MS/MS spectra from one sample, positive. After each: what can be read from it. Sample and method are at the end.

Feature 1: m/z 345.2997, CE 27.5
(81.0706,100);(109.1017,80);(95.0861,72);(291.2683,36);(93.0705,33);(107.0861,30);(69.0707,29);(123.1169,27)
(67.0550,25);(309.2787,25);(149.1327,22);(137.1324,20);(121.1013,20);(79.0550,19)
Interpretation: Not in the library, but it fragments like FA 18:1;O2 offset by +30.0470 = +C2H6. Ion C20H41O4+, neutral C20H40O4. The link is tentative.
Peaks:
67.0550: C5H7+
69.0707: C5H9+
79.0550: C6H7+
81.0706: C6H9+
93.0705: C7H9+
95.0861: C7H11+
107.0861: C8H11+
109.1017: C8H13+
121.1013: C9H13+
123.1169: C9H15+
137.1324: C10H17+
149.1327: C11H17+ (C9H24O4 lost)
291.2683: C20H35O+ (3 H2O lost)
309.2787: C20H37O2+ (2 H2O lost)

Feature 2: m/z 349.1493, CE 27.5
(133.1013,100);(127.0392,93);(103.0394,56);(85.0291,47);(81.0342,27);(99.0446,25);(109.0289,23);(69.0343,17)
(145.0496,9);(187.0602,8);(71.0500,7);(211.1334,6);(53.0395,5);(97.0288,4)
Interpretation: The ion is C15H25O9+.
Peaks:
53.0395: C4H5+
69.0343: C4H5O+
71.0500: C4H7O+
81.0342: C5H5O+
85.0291: C4H5O2+
97.0288: C5H5O2+
99.0446: C5H7O2+
103.0394: C4H7O3+
109.0289: C6H5O2+
127.0392: C6H7O3+
133.1013: C10H13+
145.0496: C6H9O4+
187.0602: C8H11O5+ (C7H14O4 lost)
211.1334: C12H19O3+ (C3H6O6 lost)
Ranked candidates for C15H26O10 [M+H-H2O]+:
CC(C)OC1OC(COC(=O)CC(C)(O)CC(=O)O)C(O)C(O)C1O, p=30%
CC(C)OC1OC(CO)C(OC(=O)CC(C)(O)CC(=O)O)C(O)C1O, p=7%
something else, p=63%

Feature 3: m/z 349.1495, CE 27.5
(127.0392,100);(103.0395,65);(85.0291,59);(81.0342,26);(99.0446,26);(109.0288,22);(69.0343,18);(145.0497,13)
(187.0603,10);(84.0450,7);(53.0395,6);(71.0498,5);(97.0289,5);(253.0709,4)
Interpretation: The ion is C15H25O9+.
Peaks:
53.0395: C4H5+
69.0343: C4H5O+
71.0498: C4H7O+
81.0342: C5H5O+
85.0291: C4H5O2+
97.0289: C5H5O2+
99.0446: C5H7O2+
103.0395: C4H7O3+
109.0288: C6H5O2+
127.0392: C6H7O3+
145.0497: C6H9O4+
187.0603: C8H11O5+ (C7H14O4 lost)
253.0709: C12H13O6+ (C3H12O3 lost)
Ranked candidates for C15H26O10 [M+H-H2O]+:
CC(C)OC1OC(COC(=O)CC(C)(O)CC(=O)O)C(O)C(O)C1O, p=30%
CC(C)OC1OC(CO)C(OC(=O)CC(C)(O)CC(=O)O)C(O)C1O, p=7%
something else, p=63%

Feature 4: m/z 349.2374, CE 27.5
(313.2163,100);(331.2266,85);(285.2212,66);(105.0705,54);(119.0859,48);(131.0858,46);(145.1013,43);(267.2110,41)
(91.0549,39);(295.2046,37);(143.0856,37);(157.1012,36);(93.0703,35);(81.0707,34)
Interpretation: The ion is C21H33O4+.
Peaks:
81.0707: C6H9+
91.0549: C7H7+
93.0703: C7H9+
105.0705: C8H9+
119.0859: C9H11+
131.0858: C10H11+
143.0856: C11H11+
145.1013: C11H13+
157.1012: C12H13+ (C9H20O4 lost)
267.2110: C20H27+ (CH6O4 lost)
285.2212: C20H29O+ (CH2O2 + H2O lost)
313.2163: C21H29O2+ (2 H2O lost)
331.2266: C21H31O3+ (H2O lost)
Ranked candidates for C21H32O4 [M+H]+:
Alfadolone, CC12CC(=O)C3C(CCC4CC(O)CCC43C)C1CCC2C(=O)CO, p=14%
something else, p=86%

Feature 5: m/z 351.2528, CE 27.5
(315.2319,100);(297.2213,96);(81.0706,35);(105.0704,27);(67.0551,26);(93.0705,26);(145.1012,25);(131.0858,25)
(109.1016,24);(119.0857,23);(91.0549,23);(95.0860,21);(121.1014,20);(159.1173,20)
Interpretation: C21H35O4+; most likely C21H34O4 as [M+H]+. No structure assigned. Class: Steroids and steroid derivatives.
Peaks:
67.0551: C5H7+
81.0706: C6H9+
91.0549: C7H7+
93.0705: C7H9+
95.0860: C7H11+
105.0704: C8H9+
109.1016: C8H13+
119.0857: C9H11+
121.1014: C9H13+
131.0858: C10H11+
145.1012: C11H13+
159.1173: C12H15+ (C9H20O4 lost)
297.2213: C21H29O+ (3 H2O lost)
315.2319: C21H31O2+ (2 H2O lost)
Ranked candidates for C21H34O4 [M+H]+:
3alpha,20alpha,21-Trihydroxy-5beta-pregnane-11-one, CC12CC(=O)C3C(CCC4CC(O)CCC43C)C1CCC2C(O)CO, p=30%
Pregnanetriolone, CC(O)C1(O)CCC2C3CCC4CC(O)CCC4(C)C3C(=O)CC21C, p=7%
something else, p=63%

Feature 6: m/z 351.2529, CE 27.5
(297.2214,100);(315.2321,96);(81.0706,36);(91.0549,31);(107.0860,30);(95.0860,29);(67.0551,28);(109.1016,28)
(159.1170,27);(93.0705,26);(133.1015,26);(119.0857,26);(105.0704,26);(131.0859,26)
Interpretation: C21H35O4+; most likely C21H34O4 as [M+H]+. No structure assigned. Class: Steroids and steroid derivatives.
Peaks:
67.0551: C5H7+
81.0706: C6H9+
91.0549: C7H7+
93.0705: C7H9+
95.0860: C7H11+
105.0704: C8H9+
107.0860: C8H11+
109.1016: C8H13+
119.0857: C9H11+
131.0859: C10H11+
133.1015: C10H13+
159.1170: C12H15+ (C9H20O4 lost)
297.2214: C21H29O+ (3 H2O lost)
315.2321: C21H31O2+ (2 H2O lost)
Ranked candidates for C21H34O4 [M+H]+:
3alpha,20alpha,21-Trihydroxy-5beta-pregnane-11-one, CC12CC(=O)C3C(CCC4CC(O)CCC43C)C1CCC2C(O)CO, p=30%
Pregnanetriolone, CC(O)C1(O)CCC2C3CCC4CC(O)CCC4(C)C3C(=O)CC21C, p=7%
something else, p=63%

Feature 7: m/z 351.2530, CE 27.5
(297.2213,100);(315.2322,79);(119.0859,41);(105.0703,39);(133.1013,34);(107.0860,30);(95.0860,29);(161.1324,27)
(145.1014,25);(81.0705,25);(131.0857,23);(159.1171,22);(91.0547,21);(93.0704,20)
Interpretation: C21H35O4+; most likely C21H34O4 as [M+H]+. No structure assigned. Class: Steroids and steroid derivatives.
Peaks:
81.0705: C6H9+
91.0547: C7H7+
93.0704: C7H9+
95.0860: C7H11+
105.0703: C8H9+
107.0860: C8H11+
119.0859: C9H11+
131.0857: C10H11+
133.1013: C10H13+
145.1014: C11H13+
159.1171: C12H15+ (C9H20O4 lost)
161.1324: C12H17+ (C9H18O4 lost)
297.2213: C21H29O+ (3 H2O lost)
315.2322: C21H31O2+ (2 H2O lost)
Ranked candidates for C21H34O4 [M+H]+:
3alpha,20alpha,21-Trihydroxy-5beta-pregnane-11-one, CC12CC(=O)C3C(CCC4CC(O)CCC43C)C1CCC2C(O)CO, p=30%
Pregnanetriolone, CC(O)C1(O)CCC2C3CCC4CC(O)CCC4(C)C3C(=O)CC21C, p=7%
something else, p=63%

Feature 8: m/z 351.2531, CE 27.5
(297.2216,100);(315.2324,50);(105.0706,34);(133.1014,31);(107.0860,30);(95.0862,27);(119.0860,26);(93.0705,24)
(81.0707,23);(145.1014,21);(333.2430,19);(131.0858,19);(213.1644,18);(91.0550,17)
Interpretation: C21H35O4+; most likely C21H34O4 as [M+H]+. No structure assigned. Class: Steroids and steroid derivatives.
Peaks:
81.0707: C6H9+
91.0550: C7H7+
93.0705: C7H9+
95.0862: C7H11+
105.0706: C8H9+
107.0860: C8H11+
119.0860: C9H11+
131.0858: C10H11+
133.1014: C10H13+
145.1014: C11H13+
297.2216: C21H29O+ (3 H2O lost)
315.2324: C21H31O2+ (2 H2O lost)
333.2430: C21H33O3+ (H2O lost)
Ranked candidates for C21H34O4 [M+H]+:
3alpha,20alpha,21-Trihydroxy-5beta-pregnane-11-one, CC12CC(=O)C3C(CCC4CC(O)CCC43C)C1CCC2C(O)CO, p=30%
Pregnanetriolone, CC(O)C1(O)CCC2C3CCC4CC(O)CCC4(C)C3C(=O)CC21C, p=7%
something else, p=63%

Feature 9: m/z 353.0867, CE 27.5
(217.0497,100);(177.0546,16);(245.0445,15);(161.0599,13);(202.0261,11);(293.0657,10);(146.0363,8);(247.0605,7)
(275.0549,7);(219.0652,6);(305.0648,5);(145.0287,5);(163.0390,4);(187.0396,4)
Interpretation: C16H17O9+; most likely C16H16O9 as [M+H]+. No structure assigned.
Peaks:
145.0287: C9H5O2+
161.0599: C10H9O2+ (C6H8O7 lost)
163.0390: C9H7O3+ (C7H10O6 lost)
177.0546: C10H9O3+ (C6H8O6 lost)
202.0261: C11H6O4+•
217.0497: C12H9O4+ (C4H8O5 lost)
219.0652: C12H11O4+ (C4H6O5 lost)
245.0445: C13H9O5+ (C3H8O4 lost)
247.0605: C13H11O5+ (C3H6O4 lost)
275.0549: C14H11O6+ (C2H6O3 lost)
293.0657: C14H13O7+ (C2H4O2 lost)

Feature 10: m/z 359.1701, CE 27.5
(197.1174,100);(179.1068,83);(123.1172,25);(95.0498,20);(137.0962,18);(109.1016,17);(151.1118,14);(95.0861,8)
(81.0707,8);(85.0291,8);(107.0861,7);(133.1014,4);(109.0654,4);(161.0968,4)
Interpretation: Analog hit: icariside B5 | CC1=CC(=O)CC(C)(C)C1(O)CCC(C)OC1OC(CO)C(O)C(O)C1O | [M+H]+ | delta -30.0470 | -C2H6. Likely C17H26O8, observed as [M+H]+. The scaffold is a hypothesis.
Peaks:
81.0707: C6H9+
85.0291: C4H5O2+
95.0498: C6H7O+
95.0861: C7H11+
107.0861: C8H11+
109.0654: C7H9O+
109.1016: C8H13+
123.1172: C9H15+
133.1014: C10H13+
137.0962: C9H13O+
151.1118: C10H15O+
161.0968: C11H13O+ (C6H14O7 lost)
179.1068: C11H15O2+ (C6H12O6 lost)
197.1174: C11H17O3+ (C6H10O5 lost)

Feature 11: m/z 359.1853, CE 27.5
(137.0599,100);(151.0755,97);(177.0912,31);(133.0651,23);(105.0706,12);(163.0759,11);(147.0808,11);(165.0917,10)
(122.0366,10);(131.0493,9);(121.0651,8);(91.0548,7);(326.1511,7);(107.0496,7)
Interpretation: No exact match. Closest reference: Secoisolariciresinol, COc1cc(CC(CO)C(CO)Cc2ccc(O)c(OC)c2)ccc1O ([M+H-H2O]+ 345.1697), shifted by +14.0157 (+CH2). That gives C21H27O5+. The formula is firmer than the structure.
Peaks:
91.0548: C7H7+
105.0706: C8H9+
107.0496: C7H7O+
121.0651: C8H9O+
131.0493: C9H7O+
133.0651: C9H9O+
137.0599: C8H9O2+
147.0808: C10H11O+
151.0755: C9H11O2+
163.0759: C10H11O2+ (C11H16O3 lost)
165.0917: C10H13O2+ (C11H14O3 lost)
177.0912: C11H13O2+ (C10H14O3 lost)

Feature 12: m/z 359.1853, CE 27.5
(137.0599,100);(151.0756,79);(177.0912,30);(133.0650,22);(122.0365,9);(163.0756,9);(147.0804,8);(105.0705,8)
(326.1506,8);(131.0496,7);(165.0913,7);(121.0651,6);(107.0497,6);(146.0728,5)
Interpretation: Level 3: related to the [M+H-H2O]+ ion of Secoisolariciresinol, COc1cc(CC(CO)C(CO)Cc2ccc(O)c(OC)c2)ccc1O, with +CH2 (+14.0157 Da). Ion formula C21H27O5+. Most simply one more CH2 (methylated form or homolog), position undetermined. The formula is firmer than the structure.
Peaks:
105.0705: C8H9+
107.0497: C7H7O+
121.0651: C8H9O+
131.0496: C9H7O+
133.0650: C9H9O+
137.0599: C8H9O2+
147.0804: C10H11O+
151.0756: C9H11O2+
163.0756: C10H11O2+ (C11H16O3 lost)
165.0913: C10H13O2+ (C11H14O3 lost)
177.0912: C11H13O2+ (C10H14O3 lost)

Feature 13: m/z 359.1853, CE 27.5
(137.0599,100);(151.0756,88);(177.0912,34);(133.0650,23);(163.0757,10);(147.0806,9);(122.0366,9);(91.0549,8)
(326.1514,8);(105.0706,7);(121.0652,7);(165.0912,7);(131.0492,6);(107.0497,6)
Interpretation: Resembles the [M+H-H2O]+ spectrum of Secoisolariciresinol (COc1cc(CC(CO)C(CO)Cc2ccc(O)c(OC)c2)ccc1O, m/z 345.1697); the precursor differs by +CH2. Ion formula C21H27O5+. Likely change: one more CH2 (methylated form or homolog). Treat the relationship as a lead only.
Peaks:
91.0549: C7H7+
105.0706: C8H9+
107.0497: C7H7O+
121.0652: C8H9O+
131.0492: C9H7O+
133.0650: C9H9O+
137.0599: C8H9O2+
147.0806: C10H11O+
151.0756: C9H11O2+
163.0757: C10H11O2+ (C11H16O3 lost)
165.0912: C10H13O2+ (C11H14O3 lost)
177.0912: C11H13O2+ (C10H14O3 lost)

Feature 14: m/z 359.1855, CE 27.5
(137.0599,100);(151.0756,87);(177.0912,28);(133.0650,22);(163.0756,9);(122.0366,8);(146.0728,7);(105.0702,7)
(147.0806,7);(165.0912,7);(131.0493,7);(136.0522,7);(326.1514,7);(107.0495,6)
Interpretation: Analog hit: Secoisolariciresinol | COc1cc(CC(CO)C(CO)Cc2ccc(O)c(OC)c2)ccc1O | [M+H-H2O]+ | delta +14.0157 | +CH2. Ion formula C21H27O5+. Treat the relationship as a lead only.
Peaks:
105.0702: C8H9+
107.0495: C7H7O+
131.0493: C9H7O+
133.0650: C9H9O+
137.0599: C8H9O2+
147.0806: C10H11O+
151.0756: C9H11O2+
163.0756: C10H11O2+ (C11H16O3 lost)
165.0912: C10H13O2+ (C11H14O3 lost)
177.0912: C11H13O2+ (C10H14O3 lost)

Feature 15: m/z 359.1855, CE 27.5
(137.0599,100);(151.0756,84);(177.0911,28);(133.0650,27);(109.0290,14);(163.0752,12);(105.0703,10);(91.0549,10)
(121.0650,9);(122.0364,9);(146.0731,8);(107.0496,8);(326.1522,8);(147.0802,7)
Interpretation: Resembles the [M+H-H2O]+ spectrum of Secoisolariciresinol (COc1cc(CC(CO)C(CO)Cc2ccc(O)c(OC)c2)ccc1O, m/z 345.1697); the precursor differs by +CH2. Ion formula C21H27O5+. The scaffold is a hypothesis.
Peaks:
91.0549: C7H7+
105.0703: C8H9+
107.0496: C7H7O+
121.0650: C8H9O+
133.0650: C9H9O+
137.0599: C8H9O2+
147.0802: C10H11O+
151.0756: C9H11O2+
163.0752: C10H11O2+ (C11H16O3 lost)
177.0911: C11H13O2+ (C10H14O3 lost)

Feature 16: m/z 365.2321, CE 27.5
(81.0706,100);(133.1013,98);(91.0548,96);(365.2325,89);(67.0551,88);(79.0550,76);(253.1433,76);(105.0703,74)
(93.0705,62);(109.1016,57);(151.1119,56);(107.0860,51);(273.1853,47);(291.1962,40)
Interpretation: The ion is C21H33O5+.
Peaks:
67.0551: C5H7+
79.0550: C6H7+
81.0706: C6H9+
91.0548: C7H7+
93.0705: C7H9+
105.0703: C8H9+
107.0860: C8H11+
109.1016: C8H13+
133.1013: C10H13+
151.1119: C10H15O+
253.1433: C14H21O4+ (C7H12O lost)
273.1853: C18H25O2+ (C3H8O3 lost)
291.1962: C18H27O3+ (C3H6O2 lost)
365.2325: precursor

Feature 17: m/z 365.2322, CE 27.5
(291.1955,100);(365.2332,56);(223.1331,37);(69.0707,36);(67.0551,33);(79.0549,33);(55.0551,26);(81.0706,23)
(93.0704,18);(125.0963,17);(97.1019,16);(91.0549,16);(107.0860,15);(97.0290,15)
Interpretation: The ion is C21H33O5+.
Peaks:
55.0551: C4H7+
67.0551: C5H7+
69.0707: C5H9+
79.0549: C6H7+
81.0706: C6H9+
91.0549: C7H7+
93.0704: C7H9+
97.0290: C5H5O2+
97.1019: C7H13+
107.0860: C8H11+
125.0963: C8H13O+
223.1331: C13H19O3+ (C8H14O2 lost)
291.1955: C18H27O3+ (C3H6O2 lost)
365.2332: precursor

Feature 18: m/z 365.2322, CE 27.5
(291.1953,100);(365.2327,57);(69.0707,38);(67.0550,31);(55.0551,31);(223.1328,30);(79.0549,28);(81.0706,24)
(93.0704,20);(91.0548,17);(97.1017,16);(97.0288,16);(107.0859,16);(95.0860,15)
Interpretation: The ion is C21H33O5+.
Peaks:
55.0551: C4H7+
67.0550: C5H7+
69.0707: C5H9+
79.0549: C6H7+
81.0706: C6H9+
91.0548: C7H7+
93.0704: C7H9+
95.0860: C7H11+
97.0288: C5H5O2+
97.1017: C7H13+
107.0859: C8H11+
223.1328: C13H19O3+ (C8H14O2 lost)
291.1953: C18H27O3+ (C3H6O2 lost)
365.2327: precursor

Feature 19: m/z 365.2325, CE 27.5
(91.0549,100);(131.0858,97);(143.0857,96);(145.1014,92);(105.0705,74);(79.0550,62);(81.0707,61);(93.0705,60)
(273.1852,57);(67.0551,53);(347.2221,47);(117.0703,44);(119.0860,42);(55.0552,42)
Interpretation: The ion is C21H33O5+.
Peaks:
55.0552: C4H7+
67.0551: C5H7+
79.0550: C6H7+
81.0707: C6H9+
91.0549: C7H7+
93.0705: C7H9+
105.0705: C8H9+
117.0703: C9H9+
119.0860: C9H11+
131.0858: C10H11+
143.0857: C11H11+
145.1014: C11H13+
273.1852: C18H25O2+ (C3H8O3 lost)
347.2221: C21H31O4+ (H2O lost)

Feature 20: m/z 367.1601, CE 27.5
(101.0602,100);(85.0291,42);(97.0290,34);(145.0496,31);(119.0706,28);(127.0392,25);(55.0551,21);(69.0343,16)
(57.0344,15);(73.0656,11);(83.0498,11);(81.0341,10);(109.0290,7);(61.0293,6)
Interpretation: C15H27O10+; most likely C15H26O10 as [M+H]+. No structure assigned.
Peaks:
55.0551: C4H7+
57.0344: C3H5O+
61.0293: C2H5O2+
69.0343: C4H5O+
73.0656: C4H9O+
81.0341: C5H5O+
83.0498: C5H7O+
85.0291: C4H5O2+
97.0290: C5H5O2+
101.0602: C5H9O2+
109.0290: C6H5O2+
119.0706: C5H11O3+
127.0392: C6H7O3+
145.0496: C6H9O4+

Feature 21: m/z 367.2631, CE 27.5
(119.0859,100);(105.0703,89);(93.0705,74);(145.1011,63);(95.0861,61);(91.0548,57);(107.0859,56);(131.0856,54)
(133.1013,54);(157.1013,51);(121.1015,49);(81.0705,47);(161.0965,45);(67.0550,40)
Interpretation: The ion is C25H35O2+. Class: Prenol lipids.
Peaks:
67.0550: C5H7+
81.0705: C6H9+
91.0548: C7H7+
93.0705: C7H9+
95.0861: C7H11+
105.0703: C8H9+
107.0859: C8H11+
119.0859: C9H11+
121.1015: C9H13+
131.0856: C10H11+
133.1013: C10H13+
145.1011: C11H13+
157.1013: C12H13+
161.0965: C11H13O+

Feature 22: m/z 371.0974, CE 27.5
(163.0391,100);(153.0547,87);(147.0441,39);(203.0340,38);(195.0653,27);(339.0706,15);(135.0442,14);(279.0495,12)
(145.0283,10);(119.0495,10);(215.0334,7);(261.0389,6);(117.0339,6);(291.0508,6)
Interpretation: The ion is C16H19O10+.
Peaks:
117.0339: C8H5O+
119.0495: C8H7O+
135.0442: C8H7O2+
145.0283: C9H5O2+
147.0441: C9H7O2+
153.0547: C8H9O3+
163.0391: C9H7O3+
195.0653: C10H11O4+ (C6H8O6 lost)
203.0340: C11H7O4+ (C5H12O6 lost)
291.0508: C14H11O7+ (C2H8O3 lost)

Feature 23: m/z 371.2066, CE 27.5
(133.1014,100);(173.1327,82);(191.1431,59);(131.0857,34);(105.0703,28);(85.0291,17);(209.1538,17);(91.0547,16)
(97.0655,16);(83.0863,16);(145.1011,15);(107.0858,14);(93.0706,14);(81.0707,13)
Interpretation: The ion is C19H31O7+. Class: Prenol lipids.
Peaks:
81.0707: C6H9+
83.0863: C6H11+
85.0291: C4H5O2+
91.0547: C7H7+
93.0706: C7H9+
97.0655: C6H9O+
105.0703: C8H9+
107.0858: C8H11+
131.0857: C10H11+
133.1014: C10H13+
145.1011: C11H13+
173.1327: C13H17+ (C6H14O7 lost)
191.1431: C13H19O+ (C6H12O6 lost)
209.1538: C13H21O2+ (C6H10O5 lost)

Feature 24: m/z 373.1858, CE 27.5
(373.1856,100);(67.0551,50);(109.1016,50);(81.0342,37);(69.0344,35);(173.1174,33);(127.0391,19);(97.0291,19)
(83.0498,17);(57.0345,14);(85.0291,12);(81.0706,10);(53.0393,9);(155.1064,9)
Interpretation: The ion is C18H29O8+.
Peaks:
53.0393: C4H5+
57.0345: C3H5O+
67.0551: C5H7+
69.0344: C4H5O+
81.0342: C5H5O+
81.0706: C6H9+
83.0498: C5H7O+
85.0291: C4H5O2+
97.0291: C5H5O2+
109.1016: C8H13+
127.0391: C6H7O3+
155.1064: C9H15O2+
173.1174: C9H17O3+
373.1856: precursor

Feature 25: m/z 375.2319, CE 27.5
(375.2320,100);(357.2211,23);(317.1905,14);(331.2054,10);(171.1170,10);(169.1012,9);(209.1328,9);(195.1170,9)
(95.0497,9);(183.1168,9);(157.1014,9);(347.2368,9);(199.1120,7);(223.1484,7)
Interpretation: The ion is C26H31O2+.
Peaks:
95.0497: C6H7O+
157.1014: C12H13+
169.1012: C13H13+
171.1170: C13H15+
183.1168: C14H15+ (C12H16O2 lost)
195.1170: C15H15+ (C11H16O2 lost)
199.1120: C14H15O+ (C12H16O lost)
209.1328: C16H17+ (C10H14O2 lost)
223.1484: C17H19+ (C9H12O2 lost)
317.1905: C23H25O+ (C3H6O lost)
331.2054: C24H27O+ (C2H4O lost)
347.2368: C25H31O+ (CO lost)
357.2211: C26H29O+ (H2O lost)
375.2320: precursor

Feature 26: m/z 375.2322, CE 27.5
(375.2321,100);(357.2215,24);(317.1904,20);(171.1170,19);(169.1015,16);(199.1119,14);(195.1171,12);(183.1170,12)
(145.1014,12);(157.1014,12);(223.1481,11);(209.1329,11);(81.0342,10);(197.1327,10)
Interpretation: The ion is C26H31O2+.
Peaks:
81.0342: C5H5O+
145.1014: C11H13+
157.1014: C12H13+
169.1015: C13H13+
171.1170: C13H15+
183.1170: C14H15+ (C12H16O2 lost)
195.1171: C15H15+ (C11H16O2 lost)
197.1327: C15H17+ (C11H14O2 lost)
199.1119: C14H15O+ (C12H16O lost)
209.1329: C16H17+ (C10H14O2 lost)
223.1481: C17H19+ (C9H12O2 lost)
317.1904: C23H25O+ (C3H6O lost)
357.2215: C26H29O+ (H2O lost)
375.2321: precursor

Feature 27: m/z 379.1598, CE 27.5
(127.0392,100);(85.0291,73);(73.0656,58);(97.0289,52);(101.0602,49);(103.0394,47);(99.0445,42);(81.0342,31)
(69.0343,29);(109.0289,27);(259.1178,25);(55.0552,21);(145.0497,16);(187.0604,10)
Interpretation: The ion is C16H27O10+.
Peaks:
55.0552: C4H7+
69.0343: C4H5O+
73.0656: C4H9O+
81.0342: C5H5O+
85.0291: C4H5O2+
97.0289: C5H5O2+
99.0445: C5H7O2+
101.0602: C5H9O2+
103.0394: C4H7O3+
109.0289: C6H5O2+
127.0392: C6H7O3+
145.0497: C6H9O4+
187.0604: C8H11O5+ (C8H16O5 lost)
259.1178: C12H19O6+ (C4H8O4 lost)

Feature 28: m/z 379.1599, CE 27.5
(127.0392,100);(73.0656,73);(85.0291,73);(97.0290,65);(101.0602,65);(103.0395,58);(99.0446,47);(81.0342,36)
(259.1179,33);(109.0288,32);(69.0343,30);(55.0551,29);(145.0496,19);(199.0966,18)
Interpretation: The ion is C16H27O10+.
Peaks:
55.0551: C4H7+
69.0343: C4H5O+
73.0656: C4H9O+
81.0342: C5H5O+
85.0291: C4H5O2+
97.0290: C5H5O2+
99.0446: C5H7O2+
101.0602: C5H9O2+
103.0395: C4H7O3+
109.0288: C6H5O2+
127.0392: C6H7O3+
145.0496: C6H9O4+
199.0966: C10H15O4+ (C6H12O6 lost)
259.1179: C12H19O6+ (C4H8O4 lost)

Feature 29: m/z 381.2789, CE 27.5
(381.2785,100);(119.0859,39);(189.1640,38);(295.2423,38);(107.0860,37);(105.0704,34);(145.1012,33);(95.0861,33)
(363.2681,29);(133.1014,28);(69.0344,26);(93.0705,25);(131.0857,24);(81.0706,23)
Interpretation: The ion is C26H37O2+.
Peaks:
69.0344: C4H5O+
81.0706: C6H9+
93.0705: C7H9+
95.0861: C7H11+
105.0704: C8H9+
107.0860: C8H11+
119.0859: C9H11+
131.0857: C10H11+
133.1014: C10H13+
145.1012: C11H13+
189.1640: C14H21+ (C12H16O2 lost)
295.2423: C22H31+ (C4H6O2 lost)
363.2681: C26H35O+ (H2O lost)
381.2785: precursor

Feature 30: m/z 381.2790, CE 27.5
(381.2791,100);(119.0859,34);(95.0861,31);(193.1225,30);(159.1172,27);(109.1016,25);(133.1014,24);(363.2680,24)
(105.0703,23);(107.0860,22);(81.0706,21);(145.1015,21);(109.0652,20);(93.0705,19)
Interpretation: The ion is C26H37O2+.
Peaks:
81.0706: C6H9+
93.0705: C7H9+
95.0861: C7H11+
105.0703: C8H9+
107.0860: C8H11+
109.0652: C7H9O+
109.1016: C8H13+
119.0859: C9H11+
133.1014: C10H13+
145.1015: C11H13+
159.1172: C12H15+
193.1225: C12H17O2+ (C14H20 lost)
381.2791: precursor

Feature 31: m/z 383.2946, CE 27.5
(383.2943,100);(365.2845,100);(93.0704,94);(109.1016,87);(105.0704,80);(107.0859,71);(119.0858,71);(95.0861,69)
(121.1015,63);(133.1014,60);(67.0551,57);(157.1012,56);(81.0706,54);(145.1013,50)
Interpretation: The ion is C26H39O2+.
Peaks:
67.0551: C5H7+
81.0706: C6H9+
93.0704: C7H9+
95.0861: C7H11+
105.0704: C8H9+
107.0859: C8H11+
109.1016: C8H13+
119.0858: C9H11+
121.1015: C9H13+
133.1014: C10H13+
145.1013: C11H13+
157.1012: C12H13+
365.2845: C26H37O+ (H2O lost)
383.2943: precursor

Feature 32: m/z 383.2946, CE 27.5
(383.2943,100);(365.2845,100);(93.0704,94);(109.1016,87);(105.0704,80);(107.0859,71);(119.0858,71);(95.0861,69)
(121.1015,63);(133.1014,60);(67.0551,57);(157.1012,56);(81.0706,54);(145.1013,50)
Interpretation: The ion is C26H39O2+.
Peaks:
67.0551: C5H7+
81.0706: C6H9+
93.0704: C7H9+
95.0861: C7H11+
105.0704: C8H9+
107.0859: C8H11+
109.1016: C8H13+
119.0858: C9H11+
121.1015: C9H13+
133.1014: C10H13+
145.1013: C11H13+
157.1012: C12H13+
365.2845: C26H37O+ (H2O lost)
383.2943: precursor

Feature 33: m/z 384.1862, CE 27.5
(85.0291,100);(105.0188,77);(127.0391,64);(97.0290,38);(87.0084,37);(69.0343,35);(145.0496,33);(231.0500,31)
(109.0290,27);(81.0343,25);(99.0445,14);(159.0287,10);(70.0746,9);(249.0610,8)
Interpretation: C15H30NO10+; most likely C15H26O10 as [M+NH4]+. No structure assigned.
Peaks:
69.0343: C4H5O+
81.0343: C5H5O+
85.0291: C4H5O2+
87.0084: C3H3O3+
97.0290: C5H5O2+
99.0445: C5H7O2+
105.0188: C3H5O4+
109.0290: C6H5O2+
127.0391: C6H7O3+
145.0496: C6H9O4+
159.0287: C6H7O5+
Ranked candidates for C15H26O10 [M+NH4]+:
CCCCOCCOC1OC(COC(=O)CC(=O)O)C(O)C(O)C1O (in silico), p=19%
something else, p=81%

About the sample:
Organism listed for the study: Melia azedarach
Mass spectrometer: Q Exactive
Data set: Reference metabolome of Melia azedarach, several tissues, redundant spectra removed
